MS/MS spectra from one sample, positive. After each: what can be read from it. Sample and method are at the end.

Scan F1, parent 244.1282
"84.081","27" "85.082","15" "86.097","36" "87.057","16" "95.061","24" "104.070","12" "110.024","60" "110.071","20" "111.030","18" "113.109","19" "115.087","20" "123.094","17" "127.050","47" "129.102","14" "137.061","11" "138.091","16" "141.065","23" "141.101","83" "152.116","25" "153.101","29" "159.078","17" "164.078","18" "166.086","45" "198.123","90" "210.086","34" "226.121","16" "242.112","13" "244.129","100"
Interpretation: Ion formula C10H18N3O4+; adduct and structure open. Class: Carboxylic acids and derivatives. Confidence 0.92. RT = 1.2 min.
Peak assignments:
- 84.081: C5H10N+
- 86.097: C5H12N+
- 104.070: C4H10NO2+
- 110.024: C5H4NO2+
- 110.071: C5H8N3+
- 115.087: C5H11N2O+
- 127.050: C5H7N2O2+
- 129.102: C6H13N2O+
- 137.061: C8H9O2+
- 138.091: C8H12NO+
- 153.101: C8H13N2O+
- 159.078: C9H9N3+•
- 166.086: C9H12NO2+
- 198.123: C9H16N3O2+
- 244.129: C10H18N3O4+ precursor

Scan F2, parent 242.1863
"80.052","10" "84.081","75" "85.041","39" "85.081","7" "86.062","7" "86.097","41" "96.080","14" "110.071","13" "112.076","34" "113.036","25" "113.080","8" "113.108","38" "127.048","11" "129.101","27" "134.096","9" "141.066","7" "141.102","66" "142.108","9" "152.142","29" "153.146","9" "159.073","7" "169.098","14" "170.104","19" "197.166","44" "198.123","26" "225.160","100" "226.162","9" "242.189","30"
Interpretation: Likely formula C12H23N3O2 ([M+H]+, ion C12H24N3O2+). Class: Carboxylic acids and derivatives. Confidence 0.83. RT = 1.3 min.
Peak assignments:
- 84.081: C5H10N+
- 85.041: C3H5N2O+
- 86.097: C5H12N+
- 96.080: C6H10N+
- 110.071: C5H8N3+
- 112.076: C6H10NO+
- 113.108: C6H13N2+
- 129.101: C6H13N2O+
- 134.096: C9H12N+
- 141.066: C6H9N2O2+
- 141.102: C7H13N2O+
- 169.098: C8H13N2O2+
- 197.166: C11H21N2O+
- 198.123: C9H16N3O2+
- 225.160: C12H21N2O2+
Candidates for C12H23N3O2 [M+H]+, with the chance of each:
- 3-(4-aminobutyl)-6-(2-methylpropyl)piperazine-2,5-dione, CC(C)CC1NC(=O)C(CCCCN)NC1=O: 0.27
- 3-(4-aminobutyl)-6-[(2S)-butan-2-yl]piperazine-2,5-dione, CCC(C)C1NC(=O)C(CCCCN)NC1=O (in silico): 0.08
- something else: 0.65

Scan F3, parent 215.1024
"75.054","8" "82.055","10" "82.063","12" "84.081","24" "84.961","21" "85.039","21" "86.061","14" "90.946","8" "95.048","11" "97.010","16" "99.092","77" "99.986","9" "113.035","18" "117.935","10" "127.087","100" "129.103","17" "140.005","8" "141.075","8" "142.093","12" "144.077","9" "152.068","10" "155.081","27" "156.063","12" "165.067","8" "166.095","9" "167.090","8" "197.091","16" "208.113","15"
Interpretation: Ion formula C9H15N2O4+; adduct and structure open. Confidence 0.97. RT = 1.4 min.
Peak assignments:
- 84.081: C5H10N+
- 85.039: C3H5N2O+
- 95.048: C6H7O+
- 99.092: C5H11N2+
- 113.035: C4H5N2O2+
- 127.087: C6H11N2O+
- 155.081: C7H11N2O2+
- 197.091: C9H13N2O3+

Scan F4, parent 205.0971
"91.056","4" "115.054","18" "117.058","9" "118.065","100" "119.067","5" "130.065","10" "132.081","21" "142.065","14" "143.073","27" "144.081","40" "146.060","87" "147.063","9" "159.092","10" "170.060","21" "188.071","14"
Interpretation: C11H12N2O2, seen as [M+H]+. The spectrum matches Tryptophan, NC(Cc1c[nH]c2ccccc12)C(=O)O (MSI level 2). RT = 1.9 min.
Peak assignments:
- 115.054: C9H7+
- 118.065: C8H8N+
- 130.065: C9H8N+ indolylmethyl (quinolinium)
- 132.081: C9H10N+
- 142.065: C10H8N+
- 143.073: C10H9N+•
- 144.081: C10H10N+
- 146.060: C9H8NO+
- 159.092: C10H11N2+ tryptophan immonium
- 170.060: C11H8NO+
- 188.071: C11H10NO2+

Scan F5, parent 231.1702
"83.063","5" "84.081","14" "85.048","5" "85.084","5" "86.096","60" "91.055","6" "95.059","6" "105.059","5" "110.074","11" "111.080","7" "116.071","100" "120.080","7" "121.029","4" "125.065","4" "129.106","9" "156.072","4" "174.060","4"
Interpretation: Likely formula C11H22N2O3 ([M+H]+, ion C11H23N2O3+). Class: Carboxylic acids and derivatives. Confidence 0.91. RT = 2.2 min.
Peak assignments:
- 84.081: C5H10N+
- 86.096: C5H12N+
- 91.055: C7H7+
- 111.080: C7H11O+
- 116.071: C5H10NO2+
- 120.080: C8H10N+
- 121.029: C7H5O2+

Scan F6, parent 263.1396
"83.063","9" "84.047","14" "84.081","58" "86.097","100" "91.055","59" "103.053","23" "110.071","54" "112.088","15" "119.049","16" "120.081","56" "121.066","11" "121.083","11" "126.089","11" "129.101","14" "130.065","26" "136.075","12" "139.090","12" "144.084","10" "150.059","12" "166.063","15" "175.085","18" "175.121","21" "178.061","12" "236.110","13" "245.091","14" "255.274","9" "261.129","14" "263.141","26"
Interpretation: Ion formula C14H19N2O3+; adduct and structure open. Confidence 0.91. RT = 2.3 min.
Peak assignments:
- 84.081: C5H10N+
- 86.097: C5H12N+
- 91.055: C7H7+
- 103.053: C8H7+
- 119.049: C8H7O+
- 120.081: C8H10N+
- 130.065: C9H8N+
- 166.063: C9H10O3+•
- 263.141: C14H19N2O3+ precursor

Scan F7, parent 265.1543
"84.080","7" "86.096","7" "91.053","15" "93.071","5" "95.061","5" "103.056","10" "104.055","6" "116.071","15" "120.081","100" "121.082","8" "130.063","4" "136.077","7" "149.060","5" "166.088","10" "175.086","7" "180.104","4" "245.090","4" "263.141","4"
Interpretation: Likely formula C14H20N2O3 ([M+H]+, ion C14H21N2O3+). Class: Carboxylic acids and derivatives. Confidence 0.95. RT = 2.4 min.
Peak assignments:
- 86.096: C5H12N+
- 91.053: C7H7+
- 95.061: C5H7N2+
- 116.071: C5H10NO2+
- 120.081: C8H10N+
- 149.060: C9H9O2+
- 175.086: C10H11N2O+
Candidates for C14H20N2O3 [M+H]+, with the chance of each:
- 2-(butylcarbamoylamino)-3-phenylpropanoic acid, CCCCNC(=O)NC(Cc1ccccc1)C(=O)O: 0.05
- Phenamide, CC(C)(N)CC(=O)NC(Cc1ccccc1)C(=O)O: 0.04
- 2-(butan-2-ylcarbamoylamino)-3-phenylpropanoic acid, CCC(C)NC(=O)NC(Cc1ccccc1)C(=O)O: 0.03
- something else: 0.88

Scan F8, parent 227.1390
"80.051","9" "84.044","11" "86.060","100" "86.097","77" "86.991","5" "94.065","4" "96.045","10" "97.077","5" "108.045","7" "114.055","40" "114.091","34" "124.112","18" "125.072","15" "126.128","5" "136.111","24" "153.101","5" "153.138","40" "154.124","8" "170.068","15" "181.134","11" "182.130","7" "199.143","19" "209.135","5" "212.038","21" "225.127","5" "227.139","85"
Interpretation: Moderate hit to cyclo(L-Leu-L-4-Hyp), CC(C)CC1NC(=O)C2CC(O)CN2C1=O; C11H18N2O3 as [M+H]+. The formula is firmer than the structure. RT = 2.4 min.
Peak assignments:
- 86.060: C4H8NO+
- 86.097: C5H12N+
- 114.055: C5H8NO2+
- 114.091: C6H12NO+
- 124.112: C8H14N+
- 136.111: C9H14N+
- 153.138: C9H17N2+
- 170.068: C7H10N2O3+•
- 181.134: C10H17N2O+
- 199.143: C10H19N2O2+
- 227.139: C11H19N2O3+ precursor

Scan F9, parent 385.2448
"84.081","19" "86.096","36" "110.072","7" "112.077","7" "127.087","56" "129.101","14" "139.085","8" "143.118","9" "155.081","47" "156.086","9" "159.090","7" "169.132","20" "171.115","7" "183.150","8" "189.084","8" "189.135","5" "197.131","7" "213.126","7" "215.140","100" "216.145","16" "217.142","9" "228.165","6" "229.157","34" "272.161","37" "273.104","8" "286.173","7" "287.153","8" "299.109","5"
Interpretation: Likely formula C18H32N4O5 ([M+H]+, ion C18H33N4O5+). Class: Polypeptides. Confidence 0.96. RT = 2.4 min.
Peak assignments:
- 84.081: C5H10N+
- 86.096: C5H12N+
- 110.072: C5H8N3+
- 127.087: C6H11N2O+
- 143.118: C7H15N2O+
- 155.081: C7H11N2O2+
- 183.150: C10H19N2O+
- 189.135: C7H17N4O2+
- 215.140: C10H19N2O3+
- 272.161: C12H22N3O4+
Candidates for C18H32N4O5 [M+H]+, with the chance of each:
- CC(C)CC(N)C(=O)NCC(=O)N1CCCC1C(=O)NC(C(=O)O)C(C)C (in silico): 0.09
- CCC(C)C(N)C(=O)NCC(=O)N1CCCC1C(=O)NC(C(=O)O)C(C)C (in silico): 0.06
- something else: 0.85

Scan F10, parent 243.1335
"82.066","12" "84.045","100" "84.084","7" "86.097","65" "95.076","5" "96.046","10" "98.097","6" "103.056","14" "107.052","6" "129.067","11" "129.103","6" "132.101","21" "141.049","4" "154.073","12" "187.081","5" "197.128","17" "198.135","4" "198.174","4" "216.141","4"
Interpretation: Ion formula C11H19N2O4+; adduct and structure open. Confidence 1.00. RT = 2.5 min.
Peak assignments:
- 82.066: C5H8N+
- 84.045: C4H6NO+
- 86.097: C5H12N+
- 98.097: C6H12N+
- 129.067: C5H9N2O2+
- 129.103: C6H13N2O+
- 154.073: C7H10N2O2+•
- 197.128: C10H17N2O2+

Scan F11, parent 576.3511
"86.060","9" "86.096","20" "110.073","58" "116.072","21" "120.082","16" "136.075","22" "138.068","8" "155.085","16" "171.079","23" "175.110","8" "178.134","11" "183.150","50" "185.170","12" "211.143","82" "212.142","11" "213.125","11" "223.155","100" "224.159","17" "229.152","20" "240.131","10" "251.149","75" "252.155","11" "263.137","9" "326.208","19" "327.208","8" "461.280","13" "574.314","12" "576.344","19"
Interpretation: Likely formula C28H45N7O6 ([M+H]+, ion C28H46N7O6+). Class: Polypeptides. Confidence 0.96. RT = 2.5 min.
Peak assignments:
- 86.060: C4H8NO+
- 86.096: C5H12N+
- 136.075: C8H10NO+
- 155.085: C12H11+
- 171.079: C10H9N3+•
- 178.134: C10H16N3+
- 183.150: C10H19N2O+
- 211.143: C11H19N2O2+
- 212.142: C15H18N+
- 213.125: C13H15N3+•
- 240.131: C6H18N5O5+
- 327.208: C20H27N2O2+
- 461.280: C27H35N5O2+•
- 576.344: C28H46N7O6+ precursor
Candidates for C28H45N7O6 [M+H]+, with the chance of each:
- CC(C)CC(NC(=O)C1CCCN1C(=O)C(CC(C)C)NC(=O)C(N)Cc1cnc[nH]1)C(=O)N1CCCC1C(=O)O: 0.05
- CCC(C)C(NC(=O)C1CCCN1C(=O)C(NC(=O)C(N)Cc1cnc[nH]1)C(C)CC)C(=O)N1CCCC1C(=O)O (in silico): 0.04
- CC(C)CC(N)C(=O)NC(Cc1cnc[nH]1)C(=O)N1CCCC1C(=O)NC(CC(C)C)C(=O)N1CCCC1C(=O)O (in silico): 0.03
- something else: 0.88

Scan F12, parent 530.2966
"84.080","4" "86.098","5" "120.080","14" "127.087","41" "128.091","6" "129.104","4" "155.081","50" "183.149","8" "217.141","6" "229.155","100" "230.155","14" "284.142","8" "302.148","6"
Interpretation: Likely formula C27H39N5O6 ([M+H]+, ion C27H40N5O6+). Class: Polypeptides. Confidence 0.94. RT = 2.8 min.
Peak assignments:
- 84.080: C5H10N+
- 120.080: C8H10N+
- 127.087: C6H11N2O+
- 155.081: C7H11N2O2+
- 183.149: C10H19N2O+
- 229.155: C11H21N2O3+
- 284.142: C21H18N+
- 302.148: C16H20N3O3+
Candidates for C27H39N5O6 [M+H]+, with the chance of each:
- CCC(C)C(NC(=O)C1CCCN1C(=O)C(Cc1ccccc1)NC(=O)C1CCCN1C(=O)CN)C(=O)O: 0.49
- CC(C)CC(NC(=O)C1CCCN1C(=O)C(Cc1ccccc1)NC(=O)C1CCCN1C(=O)CN)C(=O)O: 0.21
- something else: 0.30

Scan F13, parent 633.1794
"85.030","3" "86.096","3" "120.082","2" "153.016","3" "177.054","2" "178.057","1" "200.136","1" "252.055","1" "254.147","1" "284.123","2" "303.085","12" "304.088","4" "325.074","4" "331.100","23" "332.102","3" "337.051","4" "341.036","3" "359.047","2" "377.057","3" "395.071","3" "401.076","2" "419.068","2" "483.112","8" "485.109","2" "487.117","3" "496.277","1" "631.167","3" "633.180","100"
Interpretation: Not annotated. RT = 2.9 min

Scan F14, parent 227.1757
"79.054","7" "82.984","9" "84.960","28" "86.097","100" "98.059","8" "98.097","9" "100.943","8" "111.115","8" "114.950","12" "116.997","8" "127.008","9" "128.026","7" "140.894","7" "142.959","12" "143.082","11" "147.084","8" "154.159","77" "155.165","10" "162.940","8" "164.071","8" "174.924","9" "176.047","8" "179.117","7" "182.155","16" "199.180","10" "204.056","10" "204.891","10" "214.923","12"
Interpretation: Ion formula C12H23N2O2+; adduct and structure open. Class: Carboxylic acids and derivatives. Confidence 0.96. RT = 3.2 min.
Peak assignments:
- 79.054: C6H7+
- 86.097: C5H12N+
- 98.059: C5H8NO+
- 98.097: C6H12N+
- 143.082: C6H11N2O2+
- 154.159: C10H20N+
- 179.117: C10H15N2O+
- 199.180: C11H23N2O+

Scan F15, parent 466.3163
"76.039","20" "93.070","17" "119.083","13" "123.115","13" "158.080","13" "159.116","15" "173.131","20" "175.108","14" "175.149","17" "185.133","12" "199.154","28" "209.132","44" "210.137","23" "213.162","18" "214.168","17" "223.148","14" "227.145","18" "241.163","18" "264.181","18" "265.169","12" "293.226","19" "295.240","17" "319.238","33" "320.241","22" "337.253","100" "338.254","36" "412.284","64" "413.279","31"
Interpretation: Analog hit: Val-CA | CC(C)C(NC(=O)CCC(C)C1CCC2C3C(O)CC4CC(O)CCC4(C)C3CC(O)C12C)C(=O)O | [M+H]+ | delta -42.0470 | -C3H6. (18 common, 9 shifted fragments) That gives C26H43NO6 ([M+H]+). The scaffold is a hypothesis. RT = 4.2 min.
Peak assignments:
- 76.039: C2H6NO2+
- 159.116: C12H15+
- 173.131: C13H17+
- 185.133: C14H17+
- 209.132: C16H17+
- 223.148: C17H19+
- 320.241: C16H34NO5+
- 337.253: C24H33O+
- 412.284: C26H38NO3+

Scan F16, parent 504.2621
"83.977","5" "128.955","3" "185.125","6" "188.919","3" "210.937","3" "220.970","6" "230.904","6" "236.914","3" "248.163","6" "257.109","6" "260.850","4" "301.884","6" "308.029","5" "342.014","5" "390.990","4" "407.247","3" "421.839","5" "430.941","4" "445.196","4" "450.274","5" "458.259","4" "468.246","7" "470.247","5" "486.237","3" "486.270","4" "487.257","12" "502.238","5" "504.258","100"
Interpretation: Unknown. RT = 4.2 min

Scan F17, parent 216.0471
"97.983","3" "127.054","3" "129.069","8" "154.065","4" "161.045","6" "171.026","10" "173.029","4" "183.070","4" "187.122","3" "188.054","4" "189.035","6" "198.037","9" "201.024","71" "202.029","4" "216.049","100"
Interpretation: Likely formula C12H9NOS ([M+H]+, ion C12H10NOS+). Confidence 0.94. RT = 4.3 min.
Peak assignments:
- 127.054: C10H7+
- 129.069: C10H9+
- 154.065: C11H8N+
- 171.026: C11H7S+
- 188.054: C11H10NS+
- 198.037: C12H8NS+
- 201.024: C11H7NOS+•
- 216.049: C12H10NOS+ precursor

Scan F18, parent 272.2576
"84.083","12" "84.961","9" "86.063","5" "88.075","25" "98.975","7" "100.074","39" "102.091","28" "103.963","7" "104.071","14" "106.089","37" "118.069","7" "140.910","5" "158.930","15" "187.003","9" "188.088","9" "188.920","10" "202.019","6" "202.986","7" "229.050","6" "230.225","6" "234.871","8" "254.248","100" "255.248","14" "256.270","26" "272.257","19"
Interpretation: Ion formula C16H34NO2+; adduct and structure open. Confidence 0.95. RT = 4.5 min.
Peak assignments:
- 88.075: C4H10NO+
- 102.091: C5H12NO+
- 104.071: C4H10NO2+
- 254.248: C16H32NO+
- 272.257: C16H34NO2+ precursor

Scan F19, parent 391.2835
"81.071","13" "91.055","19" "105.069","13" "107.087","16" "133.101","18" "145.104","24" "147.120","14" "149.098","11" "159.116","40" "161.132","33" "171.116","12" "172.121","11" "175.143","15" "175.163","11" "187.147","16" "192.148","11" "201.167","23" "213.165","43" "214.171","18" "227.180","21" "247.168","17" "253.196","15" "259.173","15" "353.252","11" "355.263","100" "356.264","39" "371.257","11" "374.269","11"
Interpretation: Ion formula C24H39O4+; adduct and structure open. Confidence 1.00. RT = 4.8 min.
Peak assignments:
- 81.071: C6H9+
- 105.069: C8H9+
- 133.101: C10H13+
- 159.116: C12H15+
- 161.132: C12H17+
- 187.147: C14H19+
- 213.165: C16H21+
- 214.171: C16H22+•
- 227.180: C17H23+
- 247.168: C16H23O2+
- 355.263: C24H35O2+
Candidates, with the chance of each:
- 7alpha-hydroxy-3-oxo-5beta-cholan-24-oate, CC(CCC(=O)O)C1CCC2C3C(O)CC4CC(=O)CCC4(C)C3CCC12C as [M+H]+: 0.07
- cholic acid, CC(CCC(=O)O)C1CCC2C3C(O)CC4CC(O)CCC4(C)C3CC(O)C12C as [M+H-H2O]+: 0.05
- 3beta,6beta-Dihydroxychol-4-en-24-oic Acid, CC(CCC(=O)O)C1CCC2C3CC(O)C4=CC(O)CCC4(C)C3CCC12C as [M+H]+: 0.04
- something else: 0.84

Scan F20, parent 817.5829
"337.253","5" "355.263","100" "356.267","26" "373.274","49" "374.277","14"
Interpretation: Ion formula C48H81O10+; adduct and structure open. Class: Steroids and steroid derivatives. Confidence 1.00. RT = 4.8 min.
Peak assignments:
- 337.253: C24H33O+
- 355.263: C24H35O2+
- 373.274: C24H37O3+
Candidates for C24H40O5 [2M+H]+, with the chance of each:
- cholic acid, CC(CCC(=O)O)C1CCC2C3C(O)CC4CC(O)CCC4(C)C3CC(O)C12C: 0.30
- something else: 0.70

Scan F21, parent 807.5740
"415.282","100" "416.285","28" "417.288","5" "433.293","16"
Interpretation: Ion formula C48H80NaO8+; adduct and structure open. Class: Steroids and steroid derivatives. Confidence 0.97. RT = 5.8 min

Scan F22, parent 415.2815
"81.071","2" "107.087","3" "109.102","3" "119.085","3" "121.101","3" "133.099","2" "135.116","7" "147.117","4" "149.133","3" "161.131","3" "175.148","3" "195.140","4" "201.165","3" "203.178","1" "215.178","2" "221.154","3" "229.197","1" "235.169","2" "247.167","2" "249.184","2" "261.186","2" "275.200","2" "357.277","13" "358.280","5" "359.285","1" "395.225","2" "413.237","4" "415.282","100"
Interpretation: [M+Na]+ of C24H40O4: ChenoDeoxyCholic acid, CC(CCC(=O)O)C1CCC2C3C(O)CC4CC(O)CCC4(C)C3CCC12C, or an isomer much like it. Confidence 0.92. RT = 5.9 min.
Peak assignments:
- 81.071: C6H9+
- 109.102: C8H13+
- 119.085: C9H11+
- 121.101: C9H13+
- 135.116: C10H15+
- 147.117: C11H15+
- 149.133: C11H17+
- 161.131: C12H17+
- 175.148: C13H19+
- 201.165: C15H21+
- 221.154: C14H21O2+
- 235.169: C15H23O2+
- 247.167: C14H24NaO2+
- 249.184: C16H25O2+
- 261.186: C17H25O2+
- 275.200: C18H27O2+
- 415.282: C24H40NaO4+ precursor
Candidates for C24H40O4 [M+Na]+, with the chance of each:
- Deoxycholic acid, CC(CCC(=O)O)C1CCC2C3CCC4CC(O)CCC4(C)C3CC(O)C12C: 0.30
- ChenoDeoxyCholic acid, CC(CCC(=O)O)C1CCC2C3C(O)CC4CC(O)CCC4(C)C3CCC12C: 0.06
- CC(CCC(=O)O)C1CCC2C3CCC4CC(O)CCC4(C)C3C(O)CC12C: 0.05
- Hyodeoxycholic acid, CC(CCC(=O)O)C1CCC2C3CC(O)C4CC(O)CCC4(C)C3CCC12C: 0.03
- something else: 0.56

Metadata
Mass spectrometer: maXis
Preparation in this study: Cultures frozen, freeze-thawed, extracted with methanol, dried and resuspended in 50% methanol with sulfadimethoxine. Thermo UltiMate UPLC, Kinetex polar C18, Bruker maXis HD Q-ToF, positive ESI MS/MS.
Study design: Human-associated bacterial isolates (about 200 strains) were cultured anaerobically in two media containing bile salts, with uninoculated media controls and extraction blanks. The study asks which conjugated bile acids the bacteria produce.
Sample metadata: extract: methanol; run type: medium control; strain: Propionibacterium acnes HL005PA1; method: polar C18 reverse phase, positive ESI, maXis Q-ToF; medium: fecal culture medium with bile salts; time: 72 h anaerobic incubation
Data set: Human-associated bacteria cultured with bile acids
Tags: bacteria, cultures, bile acids, anaerobes, LC-MS/MS, metabolomics
Repository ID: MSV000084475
